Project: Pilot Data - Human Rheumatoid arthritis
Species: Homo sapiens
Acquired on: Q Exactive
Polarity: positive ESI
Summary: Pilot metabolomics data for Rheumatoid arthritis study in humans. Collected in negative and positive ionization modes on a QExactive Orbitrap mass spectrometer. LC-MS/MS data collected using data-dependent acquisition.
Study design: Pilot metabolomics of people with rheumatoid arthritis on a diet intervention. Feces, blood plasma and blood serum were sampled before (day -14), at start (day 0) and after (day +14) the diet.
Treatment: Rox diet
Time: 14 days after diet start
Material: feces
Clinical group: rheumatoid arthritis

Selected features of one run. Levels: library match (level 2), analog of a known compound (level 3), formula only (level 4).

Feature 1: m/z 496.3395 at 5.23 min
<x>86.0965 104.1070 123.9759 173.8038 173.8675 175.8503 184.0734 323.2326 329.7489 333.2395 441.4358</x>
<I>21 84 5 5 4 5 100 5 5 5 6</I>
<label>"C5H12N+" "C5H14NO+" "" "" "" "" "C5H15NO4P+" "" "" "" ""</label>
Identity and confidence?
lysophosphatidylcholine; LPC 16:0; C24H50NO7P; [M+H]+. Branching and the place of the chain on the backbone are not determined.

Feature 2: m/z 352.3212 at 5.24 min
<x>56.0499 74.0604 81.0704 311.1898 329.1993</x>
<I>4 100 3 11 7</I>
<label>"C3H6N+" "C3H8NO+" "" "" ""</label>
What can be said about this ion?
Ion formula C22H42NO2+; adduct and structure open.

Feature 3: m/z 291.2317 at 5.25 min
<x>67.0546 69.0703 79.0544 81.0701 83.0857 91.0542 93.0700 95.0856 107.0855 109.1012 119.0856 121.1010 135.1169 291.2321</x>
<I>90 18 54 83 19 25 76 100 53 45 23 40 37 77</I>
<label>"C5H7+" "C5H9+" "C6H7+" "C6H9+" "C6H11+" "C7H7+" "C7H9+" "C7H11+" "C8H11+" "C8H13+" "C9H11+" "C9H13+" "C10H15+" "C19H31O2+ (precursor)"</label>
Which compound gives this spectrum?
Ion formula C19H31O2+; adduct and structure open.

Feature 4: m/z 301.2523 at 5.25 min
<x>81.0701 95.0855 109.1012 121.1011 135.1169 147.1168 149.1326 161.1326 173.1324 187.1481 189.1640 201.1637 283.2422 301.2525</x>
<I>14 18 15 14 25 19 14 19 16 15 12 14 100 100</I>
<label>"C6H9+" "C7H11+" "C8H13+" "C9H13+" "C10H15+" "C11H15+" "C11H17+" "C12H17+" "C13H17+" "C14H19+" "C14H21+" "C15H21+" "C21H31+ (loss of H2O)" "C21H33O+ (precursor)"</label>
Best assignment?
Ion formula C21H33O+; adduct and structure open. Likely class: Steroids and steroid derivatives.

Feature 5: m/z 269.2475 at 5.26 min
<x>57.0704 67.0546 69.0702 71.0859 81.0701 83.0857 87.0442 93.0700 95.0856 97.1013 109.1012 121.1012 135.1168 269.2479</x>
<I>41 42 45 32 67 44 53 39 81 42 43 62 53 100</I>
<label>"C4H9+" "C5H7+" "C5H9+" "C5H11+" "C6H9+" "C6H11+" "C4H7O2+" "C7H9+" "C7H11+" "C7H13+" "C8H13+" "C9H13+" "C10H15+" "C17H33O2+ (precursor)"</label>
Identity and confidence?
Ion formula C17H33O2+; adduct and structure open.

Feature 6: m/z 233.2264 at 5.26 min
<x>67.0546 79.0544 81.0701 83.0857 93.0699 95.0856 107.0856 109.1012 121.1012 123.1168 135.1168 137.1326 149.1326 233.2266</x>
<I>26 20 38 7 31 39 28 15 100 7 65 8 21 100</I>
<label>"C5H7+" "C6H7+" "C6H9+" "C6H11+" "C7H9+" "C7H11+" "C8H11+" "C8H13+" "C9H13+" "C9H15+" "C10H15+ (loss of C7H14)" "C10H17+ (loss of C7H12)" "C11H17+ (loss of C6H12)" "C17H29+ (precursor)"</label>
What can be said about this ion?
Ion formula C17H29+; adduct and structure open.

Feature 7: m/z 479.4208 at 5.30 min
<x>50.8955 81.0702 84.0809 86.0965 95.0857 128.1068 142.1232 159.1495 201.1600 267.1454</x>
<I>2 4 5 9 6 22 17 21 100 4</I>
<label>"" "" "C5H10N+" "C5H12N+" "C7H11+" "C7H14NO+" "C8H16NO+" "C8H19N2O+" "C10H21N2O2+" ""</label>
Identity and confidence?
C29H55N2O3+; most likely C29H54N2O3 as [M+H]+. No structure assigned.

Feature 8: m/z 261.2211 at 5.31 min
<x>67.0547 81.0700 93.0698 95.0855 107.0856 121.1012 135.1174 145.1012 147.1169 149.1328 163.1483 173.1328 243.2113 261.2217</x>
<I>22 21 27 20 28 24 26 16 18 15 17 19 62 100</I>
<label>"C5H7+" "C6H9+" "C7H9+" "C7H11+" "C8H11+" "C9H13+" "C10H15+" "C11H13+" "C11H15+" "C11H17+" "C12H19+ (loss of C6H10O)" "C13H17+ (loss of C5H12O)" "C18H27+ (loss of H2O)" "C18H29O+ (precursor)"</label>
What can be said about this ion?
Ion formula C18H29O+; adduct and structure open.

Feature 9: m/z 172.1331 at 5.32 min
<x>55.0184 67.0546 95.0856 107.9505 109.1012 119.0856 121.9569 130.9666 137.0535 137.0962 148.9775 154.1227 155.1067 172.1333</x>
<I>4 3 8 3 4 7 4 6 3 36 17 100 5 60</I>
<label>"C3H3O+" "C5H7+" "C7H11+ (loss of C2H7NO2)" "" "C8H13+ (loss of CH5NO2)" "C9H11+ (loss of 2 H2O + NH3)" "" "" "" "C9H13O+ (loss of H2O + NH3)" "" "C9H16NO+ (loss of H2O)" "C9H15O2+ (loss of NH3)" "C9H18NO2+ (precursor)"</label>
Annotation?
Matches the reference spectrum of gabapentin. Formula C9H17NO2, ion [M+H]+, structure NCC1(CC(=O)O)CCCCC1. Stereochemistry is not determined. Belongs to Organic acids and derivatives > Carboxylic acids and derivatives.

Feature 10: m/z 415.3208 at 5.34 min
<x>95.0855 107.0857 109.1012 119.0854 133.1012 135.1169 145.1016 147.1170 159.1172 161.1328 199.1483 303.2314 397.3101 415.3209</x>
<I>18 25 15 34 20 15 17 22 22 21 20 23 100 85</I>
<label>"C7H11+" "C8H11+" "C8H13+" "C9H11+" "C10H13+" "C10H15+" "C11H13+" "C11H15+" "C12H15+" "C12H17+" "C15H19+" "C20H31O2+" "C27H41O2+ (loss of H2O)" "C27H43O3+ (precursor)"</label>
What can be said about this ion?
Ion formula C27H43O3+; adduct and structure open. Likely class: Steroids and steroid derivatives.

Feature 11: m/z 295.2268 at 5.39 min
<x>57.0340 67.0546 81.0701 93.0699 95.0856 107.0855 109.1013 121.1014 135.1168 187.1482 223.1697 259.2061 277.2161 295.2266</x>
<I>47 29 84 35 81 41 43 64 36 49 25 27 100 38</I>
<label>"C3H5O+" "C5H7+" "C6H9+" "C7H9+" "C7H11+" "C8H11+" "C8H13+" "C9H13+" "C10H15+" "" "C14H23O2+ (loss of C4H8O)" "C18H27O+ (loss of 2 H2O)" "C18H29O2+ (loss of H2O)" "C18H31O3+ (precursor)"</label>
Annotation?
Ion formula C18H31O3+; adduct and structure open.

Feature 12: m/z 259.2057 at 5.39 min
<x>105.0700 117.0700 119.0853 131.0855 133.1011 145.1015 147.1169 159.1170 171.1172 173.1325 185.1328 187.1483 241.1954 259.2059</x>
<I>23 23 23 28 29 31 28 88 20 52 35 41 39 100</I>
<label>"C8H9+" "C9H9+" "C9H11+" "C10H11+" "C10H13+" "C11H13+" "C11H15+" "C12H15+" "C13H15+ (loss of C5H12O)" "C13H17+ (loss of C5H10O)" "C14H17+ (loss of C4H10O)" "C14H19+ (loss of C4H8O)" "C18H25+ (loss of H2O)" "C18H27O+ (precursor)"</label>
What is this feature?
Ion formula C18H27O+; adduct and structure open.

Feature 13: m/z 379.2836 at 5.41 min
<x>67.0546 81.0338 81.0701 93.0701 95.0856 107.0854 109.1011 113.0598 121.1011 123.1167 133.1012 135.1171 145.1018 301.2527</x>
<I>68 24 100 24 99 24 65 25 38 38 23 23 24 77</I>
<label>"C5H7+" "" "C6H9+" "C7H9+" "C7H11+" "C8H11+" "C8H13+" "" "C9H13+" "C9H15+" "C10H13+" "C10H15+" "C11H13+" ""</label>
Best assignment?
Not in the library, but it fragments like MG 18:3 offset by +26.0157 = +C2H2. (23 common, 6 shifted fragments) That gives C23H38O4 ([M+H]+). The formula is firmer than the structure.

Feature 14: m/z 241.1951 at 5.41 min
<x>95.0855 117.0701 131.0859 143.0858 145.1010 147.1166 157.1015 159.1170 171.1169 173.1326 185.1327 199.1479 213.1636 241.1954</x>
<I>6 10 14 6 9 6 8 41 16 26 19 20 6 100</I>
<label>"C7H11+" "C9H9+" "C10H11+" "C11H11+ (loss of C7H14)" "C11H13+ (loss of C7H12)" "C11H15+ (loss of C7H10)" "C12H13+ (loss of C6H12)" "C12H15+ (loss of C6H10)" "C13H15+ (loss of C5H10)" "C13H17+ (loss of C5H8)" "C14H17+ (loss of C4H8)" "C15H19+ (loss of C3H6)" "C16H21+ (loss of C2H4)" "C18H25+ (precursor)"</label>
Identity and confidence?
Ion formula C18H25+; adduct and structure open.

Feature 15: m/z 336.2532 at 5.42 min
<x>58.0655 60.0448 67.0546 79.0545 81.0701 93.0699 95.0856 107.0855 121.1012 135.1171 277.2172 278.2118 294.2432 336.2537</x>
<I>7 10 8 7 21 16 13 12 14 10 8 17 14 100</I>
<label>"C3H8N+" "C2H6NO+" "C5H7+" "C6H7+" "C6H9+" "C7H9+" "C7H11+" "C8H11+" "C9H13+" "C10H15+" "C18H29O2+ (loss of C2H5NO)" "C17H28NO2+ (loss of C3H6O)" "C18H32NO2+ (loss of C2H2O)" "C20H34NO3+ (precursor)"</label>
What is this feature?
Ion formula C20H34NO3+; adduct and structure open.

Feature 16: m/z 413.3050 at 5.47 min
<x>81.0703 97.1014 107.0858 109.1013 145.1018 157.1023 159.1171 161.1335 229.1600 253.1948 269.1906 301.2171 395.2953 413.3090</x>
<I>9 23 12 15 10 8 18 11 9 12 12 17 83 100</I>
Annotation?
No confident match or formula.

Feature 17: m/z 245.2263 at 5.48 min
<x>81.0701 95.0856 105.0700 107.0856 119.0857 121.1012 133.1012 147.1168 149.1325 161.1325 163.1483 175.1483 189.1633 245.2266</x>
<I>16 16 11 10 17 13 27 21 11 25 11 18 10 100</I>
<label>"C6H9+" "C7H11+" "C8H9+" "C8H11+" "C9H11+" "C9H13+" "C10H13+" "C11H15+ (loss of C7H14)" "C11H17+ (loss of C7H12)" "C12H17+ (loss of C6H12)" "C12H19+ (loss of C6H10)" "C13H19+ (loss of C5H10)" "C14H21+ (loss of C4H8)" "C18H29+ (precursor)"</label>
Identity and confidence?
Ion formula C18H29+; adduct and structure open.

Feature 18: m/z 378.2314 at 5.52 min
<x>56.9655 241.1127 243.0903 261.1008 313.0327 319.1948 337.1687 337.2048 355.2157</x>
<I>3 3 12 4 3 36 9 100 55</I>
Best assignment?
No confident match or formula.

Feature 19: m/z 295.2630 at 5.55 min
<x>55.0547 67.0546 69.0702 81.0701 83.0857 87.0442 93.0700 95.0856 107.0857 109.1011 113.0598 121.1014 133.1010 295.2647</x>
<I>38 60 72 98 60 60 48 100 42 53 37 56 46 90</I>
<label>"C4H7+" "C5H7+" "C5H9+" "C6H9+" "C6H11+" "C4H7O2+" "C7H9+" "C7H11+" "C8H11+" "C8H13+" "C6H9O2+" "C9H13+" "C10H13+" "C19H35O2+ (precursor)"</label>
Which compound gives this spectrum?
Ion formula C19H35O2+; adduct and structure open. Likely class: Fatty Acyls.

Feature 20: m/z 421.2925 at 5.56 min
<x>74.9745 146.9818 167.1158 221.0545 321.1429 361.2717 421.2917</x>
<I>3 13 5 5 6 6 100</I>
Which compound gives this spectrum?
No annotation.

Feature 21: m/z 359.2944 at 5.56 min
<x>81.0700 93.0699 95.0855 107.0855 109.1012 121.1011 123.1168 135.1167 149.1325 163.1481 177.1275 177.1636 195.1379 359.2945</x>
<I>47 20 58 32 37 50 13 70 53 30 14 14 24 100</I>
<label>"C6H9+" "C7H9+" "C7H11+" "C8H11+" "C8H13+" "C9H13+" "C9H15+" "C10H15+" "C11H17+" "C12H19+" "C12H17O+" "C13H21+" "C12H19O2+" "C24H39O2+ (precursor)"</label>
Annotation?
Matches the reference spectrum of Lithocholic acid. Formula C24H40O3, ion [M+H-H2O]+, structure CC(CCC(=O)O)C1CCC2C3CCC4CC(O)CCC4(C)C3CCC12C. Class: Lipids and lipid-like molecules / Steroids and steroid derivatives.

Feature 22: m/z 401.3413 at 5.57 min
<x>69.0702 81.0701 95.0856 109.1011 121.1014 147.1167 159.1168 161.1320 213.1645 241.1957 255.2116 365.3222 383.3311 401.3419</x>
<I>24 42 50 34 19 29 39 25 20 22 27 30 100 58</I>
<label>"C5H9+" "C6H9+" "C7H11+" "C8H13+" "C9H13+" "C11H15+" "C12H15+" "C12H17+" "C16H21+" "C18H25+" "C19H27+" "" "C27H43O+ (loss of H2O)" "C27H45O2+ (precursor)"</label>
Annotation?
Ion formula C27H45O2+; adduct and structure open. Likely class: Steroids and steroid derivatives.
Possible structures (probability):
- cholest-5-ene-3beta,7alpha,26-triol, CC(CO)CCCC(C)C1CCC2C3C(O)C=C4CC(O)CCC4(C)C3CCC12C as [M+H-H2O]+, p=0.26
- CC(CO)CCCC(C)C1CCC2C3=CCC4CC(=O)CCC4(C)C3CCC21C as [M+H]+, p=0.13
- cholesta-5,7-dien-3beta,25-diol, CC(CCCC(C)(C)O)C1CCC2C3=CC=C4CC(O)CCC4(C)C3CCC21C as [M+H]+, p=0.09
- Calcidiol, C=C1CCC(O)CC1=CC=C1CCCC2(C)C1CCC2C(C)CCCC(C)(C)O as [M+H]+, p=0.09
- something else, p=0.43

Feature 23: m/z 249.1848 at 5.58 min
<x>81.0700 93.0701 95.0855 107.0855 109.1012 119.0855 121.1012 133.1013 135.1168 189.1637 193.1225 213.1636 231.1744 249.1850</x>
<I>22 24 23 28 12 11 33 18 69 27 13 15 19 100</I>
<label>"C6H9+" "C7H9+" "C7H11+" "C8H11+" "C8H13+" "C9H11+" "C9H13+" "C10H13+" "C10H15+" "C14H21+ (loss of C2H4O2)" "C12H17O2+ (loss of C4H8)" "C16H21+ (loss of 2 H2O)" "C16H23O+ (loss of H2O)" "C16H25O2+ (precursor)"</label>
Which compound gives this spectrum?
Ion formula C16H25O2+; adduct and structure open.

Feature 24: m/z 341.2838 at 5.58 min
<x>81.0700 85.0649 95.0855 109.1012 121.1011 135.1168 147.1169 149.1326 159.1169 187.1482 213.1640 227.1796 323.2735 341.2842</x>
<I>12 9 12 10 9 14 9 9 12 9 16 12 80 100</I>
<label>"C6H9+" "C5H9O+" "C7H11+" "C8H13+" "C9H13+" "C10H15+" "C11H15+" "C11H17+" "C12H15+" "C14H19+" "C16H21+" "C17H23+" "C24H35+ (loss of H2O)" "C24H37O+ (precursor)"</label>
Best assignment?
Ion formula C24H37O+; adduct and structure open. Likely class: Steroids and steroid derivatives.
Possible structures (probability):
- CC(CCC=O)C1CCC2C3CCC4CC(O)CCC4(C)C3=CCC12C as [M+H-H2O]+, p=0.04
- CC(=O)CCCC1CCC2C3CC=C4CC(O)CCC4(C)C3CCC12C as [M+H-H2O]+, p=0.03
- Lithocholic acid, CC(CCC(=O)O)C1CCC2C3CCC4CC(O)CCC4(C)C3CCC12C as [M+H-2H2O]+, p=0.03
- something else, p=0.90

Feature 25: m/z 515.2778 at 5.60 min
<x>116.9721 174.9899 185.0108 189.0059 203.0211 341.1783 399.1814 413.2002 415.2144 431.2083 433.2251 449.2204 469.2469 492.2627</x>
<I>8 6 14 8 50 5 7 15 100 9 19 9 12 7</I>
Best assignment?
No annotation.

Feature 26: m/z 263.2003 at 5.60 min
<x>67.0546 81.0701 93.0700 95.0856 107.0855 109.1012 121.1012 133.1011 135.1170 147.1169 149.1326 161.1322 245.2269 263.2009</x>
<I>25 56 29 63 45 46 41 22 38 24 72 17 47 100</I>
<label>"C5H7+" "C6H9+" "C7H9+" "C7H11+" "C8H11+" "C8H13+" "C9H13+" "C10H13+" "C10H15+" "C11H15+" "C11H17+" "C12H17+" "" "C17H27O2+ (precursor)"</label>
Annotation?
Ion formula C17H27O2+; adduct and structure open. Likely class: Fatty Acyls.

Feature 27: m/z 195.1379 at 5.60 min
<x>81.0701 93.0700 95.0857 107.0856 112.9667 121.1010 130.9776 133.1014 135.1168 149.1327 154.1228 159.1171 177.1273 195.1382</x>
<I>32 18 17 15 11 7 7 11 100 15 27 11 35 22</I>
<label>"C6H9+" "C7H9+" "C7H11+" "C8H11+ (loss of C4H8O2)" "" "C9H13+ (loss of C3H6O2)" "" "C10H13+ (loss of C2H6O2)" "C10H15+ (loss of C2H4O2)" "C11H17+ (loss of CH2O2)" "" "C12H15+ (loss of 2 H2O)" "C12H17O+ (loss of H2O)" "C12H19O2+ (precursor)"</label>
Which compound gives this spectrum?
Ion formula C12H19O2+; adduct and structure open. Likely class: Lactones. Possibly an in-source product of 21.

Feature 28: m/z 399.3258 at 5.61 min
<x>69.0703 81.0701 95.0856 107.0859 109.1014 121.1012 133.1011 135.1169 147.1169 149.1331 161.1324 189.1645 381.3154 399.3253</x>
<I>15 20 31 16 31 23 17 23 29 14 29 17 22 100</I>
<label>"C5H9+" "C6H9+" "C7H11+" "C8H11+" "C8H13+" "C9H13+" "C10H13+" "C10H15+" "C11H15+" "C11H17+" "C12H17+" "C14H21+" "C27H41O+ (loss of H2O)" "C27H43O2+ (precursor)"</label>
Identity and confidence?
Ion formula C27H43O2+; adduct and structure open. Likely class: Steroids and steroid derivatives.

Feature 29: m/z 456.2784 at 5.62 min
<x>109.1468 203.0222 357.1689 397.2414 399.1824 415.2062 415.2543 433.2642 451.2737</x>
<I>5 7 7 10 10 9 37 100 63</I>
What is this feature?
No annotation.

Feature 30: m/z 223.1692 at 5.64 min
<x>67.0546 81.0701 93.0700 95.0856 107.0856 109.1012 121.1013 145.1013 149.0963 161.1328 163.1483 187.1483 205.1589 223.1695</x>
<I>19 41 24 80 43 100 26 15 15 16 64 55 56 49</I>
<label>"C5H7+" "C6H9+" "C7H9+" "C7H11+" "C8H11+" "C8H13+" "C9H13+" "C11H13+ (loss of C3H10O2)" "C10H13O+ (loss of C4H10O)" "C12H17+ (loss of C2H6O2)" "C12H19+ (loss of C2H4O2)" "C14H19+ (loss of 2 H2O)" "C14H21O+ (loss of H2O)" "C14H23O2+ (precursor)"</label>
What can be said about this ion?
Ion formula C14H23O2+; adduct and structure open.

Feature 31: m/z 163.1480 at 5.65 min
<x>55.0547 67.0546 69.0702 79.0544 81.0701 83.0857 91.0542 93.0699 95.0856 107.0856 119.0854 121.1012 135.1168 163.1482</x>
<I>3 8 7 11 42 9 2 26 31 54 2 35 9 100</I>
<label>"C4H7+" "C5H7+ (loss of C7H12)" "C5H9+ (loss of C7H10)" "C6H7+ (loss of C6H12)" "C6H9+ (loss of C6H10)" "C6H11+ (loss of C6H8)" "C7H7+ (loss of C5H12)" "C7H9+ (loss of C5H10)" "C7H11+ (loss of C5H8)" "C8H11+ (loss of C4H8)" "C9H11+ (loss of C3H8)" "C9H13+ (loss of C3H6)" "C10H15+ (loss of C2H4)" "C12H19+ (precursor)"</label>
Best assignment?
Ion formula C12H19+; adduct and structure open.

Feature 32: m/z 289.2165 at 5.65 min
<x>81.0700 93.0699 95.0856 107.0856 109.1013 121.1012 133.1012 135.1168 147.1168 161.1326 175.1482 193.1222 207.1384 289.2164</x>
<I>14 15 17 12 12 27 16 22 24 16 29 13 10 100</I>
<label>"C6H9+" "C7H9+" "C7H11+" "C8H11+" "C8H13+" "C9H13+" "C10H13+" "C10H15+" "C11H15+" "C12H17+" "C13H19+" "C12H17O2+ (loss of C7H12)" "C13H19O2+ (loss of C6H10)" "C19H29O2+ (precursor)"</label>
What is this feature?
Ion formula C19H29O2+; adduct and structure open.

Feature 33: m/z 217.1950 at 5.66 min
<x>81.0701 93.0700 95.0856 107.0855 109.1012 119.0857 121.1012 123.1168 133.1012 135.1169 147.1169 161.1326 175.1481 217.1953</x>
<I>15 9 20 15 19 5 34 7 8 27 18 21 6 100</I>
<label>"C6H9+" "C7H9+" "C7H11+" "C8H11+" "C8H13+" "C9H11+ (loss of C7H14)" "C9H13+ (loss of C7H12)" "C9H15+ (loss of C7H10)" "C10H13+ (loss of C6H12)" "C10H15+ (loss of C6H10)" "C11H15+ (loss of C5H10)" "C12H17+ (loss of C4H8)" "C13H19+ (loss of C3H6)" "C16H25+ (precursor)"</label>
What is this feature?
Ion formula C16H25+; adduct and structure open.
